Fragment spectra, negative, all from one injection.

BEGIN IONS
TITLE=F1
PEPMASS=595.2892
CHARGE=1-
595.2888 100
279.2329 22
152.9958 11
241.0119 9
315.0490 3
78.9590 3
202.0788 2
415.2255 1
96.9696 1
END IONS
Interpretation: Level 3: LPI 18:2 | C27H49O12P | [M-H]-.
Annotated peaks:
  m/z 78.9590 O3P-
  m/z 152.9958 C3H6O5P-
  m/z 241.0119 C6H10O8P-
  m/z 279.2329 C18H31O2-
  m/z 315.0490 C9H16O10P-
  m/z 415.2255 C21H36O6P-
  m/z 595.2888 C27H48O12P- (precursor)

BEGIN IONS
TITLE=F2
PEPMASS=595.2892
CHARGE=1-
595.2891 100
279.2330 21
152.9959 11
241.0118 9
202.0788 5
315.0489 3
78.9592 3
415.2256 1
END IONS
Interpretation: lysophosphatidylinositol; LPI 18:2; C27H49O12P; [M-H]-. Double-bond position and branching are not determined.
Annotated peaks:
  m/z 78.9592 O3P-
  m/z 152.9959 C3H6O5P-
  m/z 241.0118 C6H10O8P-
  m/z 279.2330 C18H31O2-
  m/z 315.0489 C9H16O10P-
  m/z 415.2256 C21H36O6P-
  m/z 595.2891 C27H48O12P- (precursor)

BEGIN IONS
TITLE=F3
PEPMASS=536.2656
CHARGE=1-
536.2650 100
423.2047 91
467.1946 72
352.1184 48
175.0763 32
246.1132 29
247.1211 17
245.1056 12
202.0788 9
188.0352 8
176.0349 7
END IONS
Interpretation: Ion C31H38NO7-, likely [M-H]- of C31H39NO7; structure open.
Annotated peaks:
  m/z 175.0763 C11H11O2-
  m/z 176.0349 C9H6NO3-
  m/z 188.0352 C10H6NO3-
  m/z 245.1056 C14H15NO3-•
  m/z 246.1132 C14H16NO3-
  m/z 247.1211 C14H17NO3-•
  m/z 352.1184 C20H18NO5-
  m/z 423.2047 C25H29NO5-•
  m/z 467.1946 C26H29NO7-•
  m/z 536.2650 C31H38NO7- (precursor)

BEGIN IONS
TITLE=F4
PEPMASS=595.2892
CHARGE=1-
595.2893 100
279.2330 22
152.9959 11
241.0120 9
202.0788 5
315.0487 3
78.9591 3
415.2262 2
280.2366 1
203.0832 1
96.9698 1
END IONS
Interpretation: Lipid: LPI 18:2 (C27H49O12P, [M-H]-). The chain is known only by its carbons and double bonds.
Annotated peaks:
  m/z 78.9591 O3P-
  m/z 152.9959 C3H6O5P-
  m/z 241.0120 C6H10O8P-
  m/z 279.2330 C18H31O2-
  m/z 315.0487 C9H16O10P-
  m/z 415.2262 C21H36O6P-
  m/z 595.2893 C27H48O12P- (precursor)

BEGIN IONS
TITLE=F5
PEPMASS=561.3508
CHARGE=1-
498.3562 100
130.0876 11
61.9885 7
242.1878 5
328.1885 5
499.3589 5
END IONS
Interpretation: Precursor ion composition C23H50FN4O10-; no structure assigned.
Annotated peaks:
  m/z 130.0876 C6H12NO2-
  m/z 242.1878 C12H24N3O2-
  m/z 328.1885 C12H27FN3O6-

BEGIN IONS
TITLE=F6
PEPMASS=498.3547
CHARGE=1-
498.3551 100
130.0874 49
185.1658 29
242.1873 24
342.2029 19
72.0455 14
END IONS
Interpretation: Ion C26H48N3O6-, likely [M-H]- of C26H49N3O6; structure open.
Annotated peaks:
  m/z 72.0455 C3H6NO-
  m/z 130.0874 C6H12NO2-
  m/z 185.1658 C10H21N2O-
  m/z 242.1873 C12H24N3O2-
  m/z 342.2029 C16H28N3O5-
  m/z 498.3551 C26H48N3O6- (precursor)

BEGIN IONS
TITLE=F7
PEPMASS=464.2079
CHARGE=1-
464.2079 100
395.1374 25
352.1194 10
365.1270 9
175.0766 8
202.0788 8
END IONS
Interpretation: Ion C27H30NO6-, likely [M-H]- of C27H31NO6; structure open.
Annotated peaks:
  m/z 175.0766 C11H11O2-
  m/z 352.1194 C20H18NO5-
  m/z 365.1270 C21H19NO5-•
  m/z 395.1374 C22H21NO6-•
  m/z 464.2079 C27H30NO6- (precursor)

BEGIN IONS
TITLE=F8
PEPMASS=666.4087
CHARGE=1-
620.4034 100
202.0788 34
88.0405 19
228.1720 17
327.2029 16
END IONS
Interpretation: The ion is C33H56N5O9-.
Annotated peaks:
  m/z 88.0405 C3H6NO2-
  m/z 228.1720 C11H22N3O2-
  m/z 620.4034 C32H54N5O7-

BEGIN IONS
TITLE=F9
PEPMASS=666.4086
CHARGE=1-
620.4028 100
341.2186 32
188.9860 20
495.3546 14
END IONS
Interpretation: The ion is C33H56N5O9-. Likely class: Peptidomimetics.
Annotated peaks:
  m/z 620.4028 C32H54N5O7-

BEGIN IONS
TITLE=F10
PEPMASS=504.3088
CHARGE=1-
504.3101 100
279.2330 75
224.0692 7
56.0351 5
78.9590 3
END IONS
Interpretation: Ion C25H47NO7P-, likely [M-H]- of C25H48NO7P; structure open. Likely class: Glycerophospholipids.
Annotated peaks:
  m/z 78.9590 O3P-
  m/z 224.0692 C7H15NO5P-
  m/z 279.2330 C18H31O2-
  m/z 504.3101 C25H47NO7P- (precursor)
Chance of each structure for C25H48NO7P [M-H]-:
  13% CCCCCC=CCC=CCCCCCCCC(=O)OCC(O)COP(=O)(O)OCCN(C)C (in silico)
  13% CCCCCC=CCC=CCCCCCCCC(=O)OC(CO)COP(=O)(O)OCCN(C)C
  74% not listed

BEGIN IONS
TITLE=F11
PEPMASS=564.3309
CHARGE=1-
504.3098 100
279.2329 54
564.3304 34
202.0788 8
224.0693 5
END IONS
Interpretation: [M+HCOO]- of LPC 18:2, C26H50NO7P (rule-based lipid annotation). The chain is known only by its carbons and double bonds.
Annotated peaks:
  m/z 224.0693 C7H15NO5P-
  m/z 279.2329 C18H31O2-
  m/z 504.3098 C25H47NO7P-
  m/z 564.3304 C27H51NO9P- (precursor)

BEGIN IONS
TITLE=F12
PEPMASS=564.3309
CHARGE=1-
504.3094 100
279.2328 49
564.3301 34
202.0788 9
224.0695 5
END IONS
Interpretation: Fragments are those of a lysophosphatidylcholine. Mass fits LPC 18:2, C26H50NO7P, as [M+HCOO]-. The chain is known only by its carbons and double bonds.
Annotated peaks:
  m/z 224.0695 C7H15NO5P-
  m/z 279.2328 C18H31O2-
  m/z 504.3094 C25H47NO7P-
  m/z 564.3301 C27H51NO9P- (precursor)

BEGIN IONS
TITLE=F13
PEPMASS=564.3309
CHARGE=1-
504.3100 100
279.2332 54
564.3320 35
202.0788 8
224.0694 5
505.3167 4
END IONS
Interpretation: Level 3: LPC 18:2 | C26H50NO7P | [M+HCOO]-. Double-bond position and branching are not determined.
Annotated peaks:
  m/z 224.0694 C7H15NO5P-
  m/z 279.2332 C18H31O2-
  m/z 504.3100 C25H47NO7P-
  m/z 564.3320 C27H51NO9P- (precursor)

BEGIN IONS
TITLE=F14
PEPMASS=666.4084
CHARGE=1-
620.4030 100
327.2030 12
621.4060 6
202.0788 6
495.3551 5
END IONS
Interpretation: The ion is C33H56N5O9-. Likely class: Peptidomimetics.
Annotated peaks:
  m/z 620.4030 C32H54N5O7-

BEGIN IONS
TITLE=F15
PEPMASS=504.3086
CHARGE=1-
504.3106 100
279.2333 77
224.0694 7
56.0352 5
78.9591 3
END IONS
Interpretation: Ion C25H47NO7P-, likely [M-H]- of C25H48NO7P; structure open. Likely class: Glycerophospholipids.
Annotated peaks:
  m/z 78.9591 O3P-
  m/z 224.0694 C7H15NO5P-
  m/z 279.2333 C18H31O2-
  m/z 504.3106 C25H47NO7P- (precursor)
Chance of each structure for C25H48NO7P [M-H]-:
  13% CCCCCC=CCC=CCCCCCCCC(=O)OCC(O)COP(=O)(O)OCCN(C)C (in silico)
  13% CCCCCC=CCC=CCCCCCCCC(=O)OC(CO)COP(=O)(O)OCCN(C)C
  74% not listed

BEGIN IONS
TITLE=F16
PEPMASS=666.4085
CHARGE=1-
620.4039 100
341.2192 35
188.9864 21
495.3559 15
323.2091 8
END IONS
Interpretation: The ion is C33H56N5O9-. Likely class: Peptidomimetics.
Annotated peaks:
  m/z 323.2091 C16H27N4O3-
  m/z 341.2192 C16H29N4O4-
  m/z 495.3559 C26H47N4O5-
  m/z 620.4039 C32H54N5O7-

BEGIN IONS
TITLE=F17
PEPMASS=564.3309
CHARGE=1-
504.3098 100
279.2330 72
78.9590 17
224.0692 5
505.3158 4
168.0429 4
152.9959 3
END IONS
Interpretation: LPC 18:2, C26H50NO7P, [M+HCOO]-; lysophosphatidylcholine by its class-specific fragments. Double-bond position and branching are not determined.
Annotated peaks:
  m/z 78.9590 O3P-
  m/z 224.0692 C7H15NO5P-
  m/z 279.2330 C18H31O2-
  m/z 504.3098 C25H47NO7P-

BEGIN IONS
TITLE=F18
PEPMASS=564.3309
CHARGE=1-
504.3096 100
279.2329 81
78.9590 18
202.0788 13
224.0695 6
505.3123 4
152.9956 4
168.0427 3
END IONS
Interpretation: LPC 18:2, C26H50NO7P, [M+HCOO]-; lysophosphatidylcholine by its class-specific fragments. The chain is known only by its carbons and double bonds.
Annotated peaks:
  m/z 78.9590 O3P-
  m/z 224.0695 C7H15NO5P-
  m/z 279.2329 C18H31O2-
  m/z 504.3096 C25H47NO7P-
